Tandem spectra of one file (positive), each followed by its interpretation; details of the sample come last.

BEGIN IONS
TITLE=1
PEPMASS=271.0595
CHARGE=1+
271.0600 100 C15H11O5+ precursor
235.1336 1
225.0546 2 C14H9O3+ loss of CH2O2
215.0708 2 C13H11O3+ loss of C2O2
212.1560 1
197.0602 4 C13H9O2+ loss of C2H2O3
169.0651 7 C12H9O+
168.0579 1 C12H8O+•
154.1962 1
153.0186 2 C7H5O4+
141.0700 6 C11H9+
137.0226 1 C7H5O3+
127.0392 1
115.0543 3 C9H7+
91.0548 4 C7H7+
89.0392 1 C7H5+
81.9515 1
79.0183 1 C5H3O+
68.9979 1 C3HO2+
65.0395 1 C5H5+
55.0187 1 C3H3O+
END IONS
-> C15H10O5, [M+H]+: 6,7,4'-Trihydroxyisoflavone or an isomer (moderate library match). O=c1c(-c2ccc(O)cc2)coc2cc(O)c(O)cc12. (Isoflavonoids). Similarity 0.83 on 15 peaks. RT 4.9 min.

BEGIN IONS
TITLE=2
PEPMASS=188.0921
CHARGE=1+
188.0917 100 C8H14NO4+ precursor
170.1176 22
170.0817 40 C8H12NO3+ loss of H2O
146.0818 5 C6H12NO3+ loss of C2H2O
142.1226 5
142.0860 24 C7H12NO2+ loss of CH2O2
142.0324 8
128.0709 21 C6H10NO2+ loss of C2H4O2
114.0550 7 C5H8NO2+ loss of C3H6O2
100.0767 4 C5H10NO+ loss of C3H4O3
99.0445 20 C5H7O2+ loss of C3H7NO2
96.0454 4 C5H6NO+ loss of C3H8O3
90.0556 40 C3H8NO2+ loss of C5H6O2
84.9536 4
82.0659 7 C5H8N+
74.0608 44 C3H8NO+
72.0452 8 C3H6NO+
70.0658 4 C4H8N+
62.0610 7 C2H8NO+
56.0504 7 C3H6N+
55.0552 4 C4H7+
END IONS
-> The ion is C8H14NO4+. Likely class: Carboxylic acids and derivatives. (p = 1.00). RT 5.1 min.

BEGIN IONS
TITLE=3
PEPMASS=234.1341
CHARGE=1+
234.1333 69 C10H20NO5+ precursor
217.1077 14 C10H17O5+ loss of NH3
216.1595 4
216.1235 42 C10H18NO4+ loss of H2O
198.1126 54 C10H16NO3+ loss of 2 H2O
181.1219 4
174.1495 18
162.1031 7
156.1387 7 C9H18NO+ loss of CH2O4
144.9938 5
138.0914 7 C8H12NO+ loss of C2H8O4
116.0351 5 C4H6NO3+
109.0653 5 C7H9O+
99.0811 4
98.0242 4 C4H4NO2+
90.0556 100 C3H8NO2+
87.1006 5
86.0974 16 C5H12N+
81.0707 15 C6H9+
79.0550 6 C6H7+
72.0452 6 C3H6NO+
70.0297 7 C3H4NO+
END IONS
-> Ion C10H20NO5+, likely [M+H]+ of C10H19NO5; structure open. (p = 0.95). RT 5.1 min.
Candidates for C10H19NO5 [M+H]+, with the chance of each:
CC(O)C(C)(C)C(O)C(=O)NCCC(=O)O, p=0.20
CCC(C)(CO)C(O)C(=O)NCCC(=O)O (in silico), p=0.10
CC(C)(CCO)C(O)C(=O)NCCC(=O)O, p=0.03
none of these, p=0.67

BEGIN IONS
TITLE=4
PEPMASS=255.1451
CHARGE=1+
238.1186 100 C11H16N3O3+ loss of NH3
237.1232 3
195.1130 38 C10H15N2O2+ loss of CH4N2O
167.1183 5 C9H15N2O+ loss of C2H4N2O2
125.0709 10 C6H9N2O+
98.0608 9 C5H8NO+
70.0660 33 C4H8N+
END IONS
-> Ion C11H19N4O3+, likely [M+H]+ of C11H18N4O3; structure open. (p = 0.81). RT 5.3 min.
Candidates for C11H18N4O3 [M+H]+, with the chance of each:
NC(=O)NCCCC1NC(=O)C2CCCN2C1=O (in silico), p=0.20
none of these, p=0.80

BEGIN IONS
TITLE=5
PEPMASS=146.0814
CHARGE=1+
146.0813 31 C6H12NO3+ precursor
107.8886 25
100.0763 27 C5H10NO+ loss of CH2O2
100.0218 53
99.8687 28
93.8662 20
90.0558 83 C3H8NO2+ loss of C3H4O
78.0859 25
74.9174 27
58.9402 24
58.0660 100 C3H8N+ loss of C3H4O3
END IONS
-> The ion is C6H12NO3+. (p = 0.92). RT 5.3 min.
Candidates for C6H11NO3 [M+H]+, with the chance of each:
2-acetamidobutanoic acid, CCC(NC(C)=O)C(=O)O, p=0.22
C=C(O)C(C)C(N)C(=O)O (in silico), p=0.04
none of these, p=0.74

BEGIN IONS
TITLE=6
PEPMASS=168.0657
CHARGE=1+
168.0656 38 C8H10NO3+ precursor
150.0551 100 C8H8NO2+ loss of H2O
126.0664 3
122.0603 10 C7H8NO+ loss of CH2O2
106.0660 3
94.0657 17 C6H8N+ loss of C2H2O3
67.0551 8 C5H7+
53.0396 2
END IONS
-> Ion C8H10NO3+, likely [M+H]+ of C8H9NO3; structure open. Likely class: Pyridines and derivatives. (p = 1.00). RT 5.4 min.
Candidates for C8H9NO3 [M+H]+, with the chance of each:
Pyridoxal, Cc1ncc(CO)c(C=O)c1O, p=0.15
none of these, p=0.85

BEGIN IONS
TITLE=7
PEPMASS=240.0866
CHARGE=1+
240.0867 100 C11H14NO5+ precursor
222.1120 1
222.0758 1 C11H12NO4+ loss of H2O
216.1613 1
194.0815 23 C10H12NO3+ loss of CH2O2
166.0868 1 C9H12NO2+ loss of C2H2O3
162.0222 1
150.0552 18 C8H8NO2+ loss of C3H6O3
148.0758 3 C9H10NO+ loss of C2H4O4
138.0548 1 C7H8NO2+
130.0867 1
123.0681 18 C7H9NO+•
122.0598 5 C7H8NO+
111.0445 1 C6H7O2+
108.0447 1
107.8832 1
106.0653 1 C7H8N+
94.0659 6 C6H8N+
78.0695 1
77.9489 1
77.9443 2
67.0549 1 C5H7+
END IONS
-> Ion C11H14NO5+, likely [M+H]+ of C11H13NO5; structure open. (p = 0.82). RT 5.4 min.

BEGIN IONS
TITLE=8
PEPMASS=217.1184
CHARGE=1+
217.1195 11 C9H17N2O4+ precursor
200.0923 11 C9H14NO4+ loss of NH3
199.1068 4
171.1140 4 C8H15N2O2+ loss of CH2O2
159.9779 3
147.0766 37 C5H11N2O3+ loss of C4H6O
130.0500 100 C5H8NO3+ loss of C4H9NO
129.0662 28 C5H9N2O2+ loss of C4H8O2
126.0916 3
107.8795 3
101.0714 4 C4H9N2O+
88.0766 11 C4H10NO+
84.0814 5
84.0451 52 C4H6NO+
83.0609 4 C4H7N2+
81.0564 2
80.9412 3
80.9362 2
77.9439 3
71.1035 2
71.0502 3 C4H7O+
69.0711 3
END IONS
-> Level 2: C9H16N2O4 | [M+H]+ | CCCC(=O)NC(CCC(N)=O)C(=O)O. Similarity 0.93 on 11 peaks. RT 5.4 min.

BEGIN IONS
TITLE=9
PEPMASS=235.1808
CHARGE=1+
235.1807 48 C14H23N2O+ precursor
86.0971 100 C5H12N+
58.0660 6 C3H8N+
END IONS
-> Ion C14H23N2O+, likely [M+H]+ of C14H22N2O; structure open. (p = 0.99). RT 5.5 min.

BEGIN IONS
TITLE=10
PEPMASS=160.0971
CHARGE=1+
160.0970 20 C7H14NO3+ precursor
142.0865 6 C7H12NO2+ loss of H2O
114.1282 9
114.0917 71 C6H12NO+ loss of CH2O2
114.0556 14 C5H8NO2+ loss of C2H6O
100.0763 100 C5H10NO+ loss of C2H4O2
96.0817 5 C6H10N+ loss of CH2O2 + H2O
86.0609 6 C4H8NO+ loss of C3H6O2
70.0661 8 C4H8N+ loss of C3H6O3
58.0295 4
56.0505 4 C3H6N+
55.0553 4
END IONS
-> Ion C7H14NO3+, likely [M+H]+ of C7H13NO3; structure open. Likely class: Carboxylic acids and derivatives. (p = 0.92). RT 5.7 min.
Candidates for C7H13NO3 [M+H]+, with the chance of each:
CC(=O)C(C)NC(C)C(=O)O (in silico), p=0.15
2-[[(2S)-1-oxobutan-2-yl]amino]propanoic acid, CCC(C=O)NC(C)C(=O)O, p=0.04
none of these, p=0.81

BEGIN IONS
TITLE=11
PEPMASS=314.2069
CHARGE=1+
314.2072 100 C15H28N3O4+ precursor
300.3659 1
270.2174 2 C14H28N3O2+ loss of CO2
268.2018 12 C14H26N3O2+ loss of CH2O2
156.0770 5 C6H10N3O2+
112.0872 2 C5H10N3+
110.0717 20 C5H8N3+
95.0610 4 C5H7N2+
93.0453 5 C5H5N2+
85.0292 1
83.0610 9 C4H7N2+
82.0534 1
81.0705 1
81.0453 1
56.0505 1
END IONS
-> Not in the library, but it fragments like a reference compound (CCCCCC(CC)NC(Cc1cnc[nH]1)C(=O)O) offset by +46.0055 = +CH2O2. So [M+H]+ of C15H27N3O4. Treat the relationship as a lead only. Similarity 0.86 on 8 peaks. RT 5.7 min.

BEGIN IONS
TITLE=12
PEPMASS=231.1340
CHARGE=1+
231.1349 7 C10H19N2O4+ precursor
213.1233 3 C10H17N2O3+ loss of H2O
116.0710 100 C5H10NO2+
114.0918 3 C6H12NO+
98.0607 8 C5H8NO+
88.0764 15 C4H10NO+
70.0661 6 C4H8N+
55.0188 4
END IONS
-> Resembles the [M+H]+ spectrum of H-thr-pro-oh (CC(O)C(N)C(=O)N1CCCC1C(=O)O, m/z 217.1183); the precursor differs by +CH2. Likely C10H18N2O4, observed as [M+H]+. Suggests one more CH2 (methylated form or homolog). Treat the relationship as a lead only. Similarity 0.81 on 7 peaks. RT 5.9 min.

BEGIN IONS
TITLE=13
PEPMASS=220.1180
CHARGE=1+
220.1184 100 C9H18NO5+ precursor
202.1076 46 C9H16NO4+ loss of H2O
184.0967 32 C9H14NO3+ loss of 2 H2O
174.1121 16 C8H16NO3+ loss of CH2O2
148.0624 3
142.0860 3 C7H12NO2+ loss of C2H6O3
124.0762 4 C7H10NO+ loss of C2H8O4
116.0348 10 C4H6NO3+
103.0759 3 C5H11O2+
98.0239 3 C4H4NO2+
95.0499 4 C6H7O+
93.1250 2
93.0577 2
90.0556 88 C3H8NO2+
85.0654 8 C5H9O+
81.0641 3
77.9469 2
72.0452 8 C3H6NO+
70.0296 10
69.0706 2 C5H9+
67.0549 7
57.0707 3
END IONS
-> Level 2: pantothenic acid | C9H17NO5 | [M+H]+ | CC(C)(CO)C(O)C(=O)NCCC(=O)O. Belongs to Organic oxygen compounds / Organooxygen compounds. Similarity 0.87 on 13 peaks. RT 5.9 min.

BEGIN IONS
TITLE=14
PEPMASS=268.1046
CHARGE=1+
268.1031 24 C10H14N5O4+ precursor
136.0620 100 C5H6N5+
119.0355 3
END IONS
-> The ion is C10H14N5O4+. (p = 0.99). RT 6.1 min.
Candidates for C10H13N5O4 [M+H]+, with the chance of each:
2-(hydroxymethyl)-5-(2-imino-1H-purin-9-yl)oxolane-3,4-diol, N=c1nc2c(c[nH]1)ncn2C1OC(CO)C(O)C1O, p=0.12
Adenosine, Nc1ncnc2c1ncn2C1OC(CO)C(O)C1O, p=0.06
Nc1nncc2c1ncn2C1OC(CO)C(O)C1O, p=0.04
2-(6-aminopurin-9-yl)-5-methoxyoxolane-3,4-diol, COC1OC(n2cnc3c(N)ncnc32)C(O)C1O, p=0.03
none of these, p=0.75

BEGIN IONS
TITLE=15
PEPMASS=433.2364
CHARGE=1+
433.2368 100 C20H37N2O6S+ precursor
372.2190 1
298.2006 2 C16H28NO4+
253.1435 19 C14H21O4+
169.1223 4 C10H17O2+
151.1117 5 C10H15O+
148.0969 1
144.1018 6 C7H14NO2+
130.0865 6 C6H12NO2+
123.1174 2
122.0271 3 C3H8NO2S+
109.1017 2 C8H13+
85.0291 43 C4H5O2+
84.0815 3 C5H10N+
81.0709 3 C6H9+
79.0549 1
67.0551 4 C5H7+
60.0817 5 C3H10N+
58.0661 2 C3H8N+
57.0345 2
END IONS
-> Ion C20H37N2O6S+, likely [M+H]+ of C20H36N2O6S; structure open. (p = 0.92). RT 6.1 min.
Candidates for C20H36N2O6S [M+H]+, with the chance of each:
CCCCCC=CC(CC(=O)OC(CC(=O)[O-])C[N+](C)(C)C)SCC(N)C(=O)O (in silico), p=0.14
CCCCCC=CC(CC(=O)OC(CCC(=O)[O-])[N+](C)(C)C)SCC(N)C(=O)O (in silico), p=0.03
none of these, p=0.83

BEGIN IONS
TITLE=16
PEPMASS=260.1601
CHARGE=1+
260.1572 17
243.1340 64 C11H19N2O4+ loss of NH3
242.1500 100 C11H20N3O3+ loss of H2O
225.1234 2
197.1284 48 C10H17N2O2+ loss of CH5NO2
196.1449 7 C10H18N3O+ loss of CH2O2 + H2O
147.0763 13 C5H11N2O3+
143.1179 6 C7H15N2O+
143.0817 4
132.1021 24 C6H14NO2+
130.0504 3
129.0662 3
115.0867 2
101.0713 6 C4H9N2O+
86.0971 38 C5H12N+
85.0292 9 C4H5O2+
84.0451 54 C4H6NO+
83.0611 24 C4H7N2+
74.0609 3
72.0816 8 C4H10N+
69.0709 3
56.0504 10 C3H6N+
END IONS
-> Ion C11H22N3O4+, likely [M+H]+ of C11H21N3O4; structure open. Likely class: Carboxylic acids and derivatives. (p = 0.97). RT 6.2 min.
Candidates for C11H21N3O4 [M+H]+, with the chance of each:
Gln-Ile, CCC(C)C(NC(=O)C(N)CCC(N)=O)C(=O)O, p=0.10
Gln-Leu, CC(C)CC(NC(=O)C(N)CCC(N)=O)C(=O)O, p=0.06
none of these, p=0.84

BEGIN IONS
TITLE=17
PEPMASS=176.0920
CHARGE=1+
176.0917 15 C7H14NO4+ precursor
158.0814 6 C7H12NO3+ loss of H2O
134.0813 13 C5H12NO3+ loss of C2H2O
130.1228 61
130.0864 100 C6H12NO2+ loss of CH2O2
130.0654 79
116.0712 8 C5H10NO2+ loss of C2H4O2
112.0761 15 C6H10NO+ loss of CH2O2 + H2O
88.0762 15 C4H10NO+ loss of C3H4O3
87.0448 5 C4H7O2+ loss of C3H7NO2
85.0655 22 C5H9O+ loss of C2H5NO3
84.0814 7 C5H10N+ loss of C2H4O4
74.0608 6 C3H8NO+
71.0499 21 C4H7O+
70.0659 31 C4H8N+
67.0551 6 C5H7+
56.0504 6 C3H6N+
END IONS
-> Ion C7H14NO4+, likely [M+H]+ of C7H13NO4; structure open. Likely class: Carboxylic acids and derivatives. (p = 0.94). RT 6.2 min.

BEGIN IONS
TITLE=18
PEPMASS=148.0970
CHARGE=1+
131.0706 100 C6H11O3+ loss of NH3
130.0866 62
113.0603 67 C6H9O2+ loss of H2O + NH3
107.8878 9
102.0916 23
88.8802 10
85.0651 52 C5H9O+ loss of CH5NO2
81.1044 12
81.0240 11
78.0435 10
69.0708 11 C5H9+ loss of CH5NO3
67.0551 23 C5H7+ loss of CH7NO3
END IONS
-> The ion is C6H14NO3+. Likely class: Lactones. (p = 1.00). RT 6.5 min.

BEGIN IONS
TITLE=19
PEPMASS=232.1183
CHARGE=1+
232.1177 30 C10H18NO5+ precursor
186.1127 100 C9H16NO3+ loss of CH2O2
102.0555 6 C4H8NO2+
89.0800 3
88.0766 5 C4H10NO+
85.0654 7 C5H9O+
84.0451 4 C4H6NO+
67.0551 6 C5H7+
57.0708 2
END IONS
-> Ion C10H18NO5+, likely [M+H]+ of C10H17NO5; structure open. Likely class: Carboxylic acids and derivatives. (p = 0.91). RT 6.5 min.

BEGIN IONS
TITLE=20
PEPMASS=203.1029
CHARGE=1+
203.1040 14 C8H15N2O4+ precursor
186.0772 4 C8H12NO4+ loss of NH3
185.0926 18 C8H13N2O3+ loss of H2O
172.0606 7 C7H10NO4+ loss of CH5N
166.0779 4
165.0693 5
162.0584 7
161.0922 25 C6H13N2O3+ loss of C2H2O
157.0981 28 C7H13N2O2+ loss of CH2O2
147.0766 13 C5H11N2O3+ loss of C3H4O
144.0656 7 C6H10NO3+ loss of C2H5NO
143.0820 20 C6H11N2O2+ loss of C2H4O2
130.0500 100 C5H8NO3+ loss of C3H7NO
129.0659 7 C5H9N2O2+ loss of C3H6O2
126.0553 7 C6H8NO2+ loss of C2H7NO2
115.0868 18 C5H11N2O+ loss of C3H4O3
98.0607 56 C5H8NO+
89.9171 4
86.0660 4
86.0602 4 C4H8NO+
84.0451 92 C4H6NO+
56.0504 7 C3H6N+
END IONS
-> The ion is C8H15N2O4+. Likely class: Carboxylic acids and derivatives. (p = 1.00). RT 6.5 min.

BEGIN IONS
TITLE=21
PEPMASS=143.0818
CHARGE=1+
143.0817 100 C6H11N2O2+ precursor
125.0713 60 C6H9N2O+ loss of H2O
107.8837 2
97.0654 2
95.0611 40 C5H7N2+ loss of CH4O2
85.0761 2
81.0455 73 C4H5N2+ loss of C2H6O2
77.9444 2
77.8865 2
77.8747 2
68.0504 2
58.9364 2
END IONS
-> The ion is C6H11N2O2+. (p = 1.00) Possibly an in-source product of scan 20. RT 6.6 min.

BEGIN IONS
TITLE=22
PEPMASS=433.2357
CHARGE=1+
433.2368 100 C20H37N2O6S+ precursor
298.2013 2 C16H28NO4+
253.1434 17 C14H21O4+
169.1224 3 C10H17O2+
151.1115 4 C10H15O+
144.1021 6 C7H14NO2+
130.0863 6 C6H12NO2+
123.1169 2 C9H15+
122.0272 3 C3H8NO2S+
109.1018 1
85.0291 39 C4H5O2+
84.0813 2 C5H10N+
81.0706 3 C6H9+
67.0550 3 C5H7+
60.0817 5 C3H10N+
58.0660 2 C3H8N+
57.0344 2 C3H5O+
END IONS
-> Ion C20H37N2O6S+, likely [M+H]+ of C20H36N2O6S; structure open. (p = 0.92). RT 6.8 min.
Candidates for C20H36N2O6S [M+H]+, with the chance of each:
CCCCCC=CC(CC(=O)OC(CC(=O)[O-])C[N+](C)(C)C)SCC(N)C(=O)O (in silico), p=0.14
CCCCCC=CC(CC(=O)OC(CCC(=O)[O-])[N+](C)(C)C)SCC(N)C(=O)O (in silico), p=0.03
none of these, p=0.83

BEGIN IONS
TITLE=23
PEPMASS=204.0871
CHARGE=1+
204.0879 12 C8H14NO5+ precursor
186.0764 18 C8H12NO4+ loss of H2O
168.0658 23 C8H10NO3+ loss of 2 H2O
158.1182 9
158.0819 7
144.0657 26 C6H10NO3+ loss of C2H4O2
138.0551 100 C7H8NO2+ loss of CH6O3
126.0554 27 C6H8NO2+ loss of C2H6O3
109.0292 2 C6H5O2+ loss of C2H9NO3
98.0606 9 C5H8NO+
97.0291 5 C5H5O2+
96.0449 16 C5H6NO+
90.0554 2
84.0453 9 C4H6NO+
81.0342 4 C5H5O+
END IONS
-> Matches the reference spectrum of N-acetylglucosamine. Formula C8H15NO6, ion [M+H-H2O]+, structure CC(O)=NC1C(O)OC(CO)C(O)C1O. Could also be N-Acetyl-D-Mannosamine (CC(O)=NC(C=O)C(O)C(O)C(O)CO). (Organooxygen compounds). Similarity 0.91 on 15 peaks. RT 6.8 min.

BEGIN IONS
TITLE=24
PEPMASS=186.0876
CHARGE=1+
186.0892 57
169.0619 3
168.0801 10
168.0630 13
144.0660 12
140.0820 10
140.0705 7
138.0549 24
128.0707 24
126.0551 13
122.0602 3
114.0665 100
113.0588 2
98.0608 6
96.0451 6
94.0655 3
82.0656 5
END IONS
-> Not annotated. RT 6.9 min.

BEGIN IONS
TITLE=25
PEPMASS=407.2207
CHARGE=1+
407.2211 100 C18H35N2O6S+ precursor
286.2011 2
227.1277 25 C12H19O4+
144.1019 4 C7H14NO2+
143.1064 2
130.0865 4 C6H12NO2+
125.0963 6 C8H13O+
85.0291 51 C4H5O2+
84.0814 3 C5H10N+
81.0701 2
73.0294 1
60.0816 6 C3H10N+
58.0662 1
57.0344 2 C3H5O+
55.0551 3 C4H7+
55.0187 2 C3H3O+
END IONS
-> Ion C18H35N2O6S+, likely [M+H]+ of C18H34N2O6S; structure open. (p = 0.92). RT 7.0 min.
Candidates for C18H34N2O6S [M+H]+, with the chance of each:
CCCCCC(CC(=O)OC(CC(=O)[O-])C[N+](C)(C)C)SCC(N)C(=O)O (in silico), p=0.19
none of these, p=0.81

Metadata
Source: Homo sapiens
Mass spectrometer: Thermo Q Exactive HF hybrid Orbitrap
Study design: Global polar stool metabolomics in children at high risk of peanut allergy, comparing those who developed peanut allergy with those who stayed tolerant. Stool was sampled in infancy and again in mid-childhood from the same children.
Time: infancy
Material: feces
Clinical group: not peanut allergic (tolerant)
This injection: chromatography: HILIC; SeQuant ZIC-pHILIC (150 x 2.1 mm,5um); allergic infant: Tolerant infant
Data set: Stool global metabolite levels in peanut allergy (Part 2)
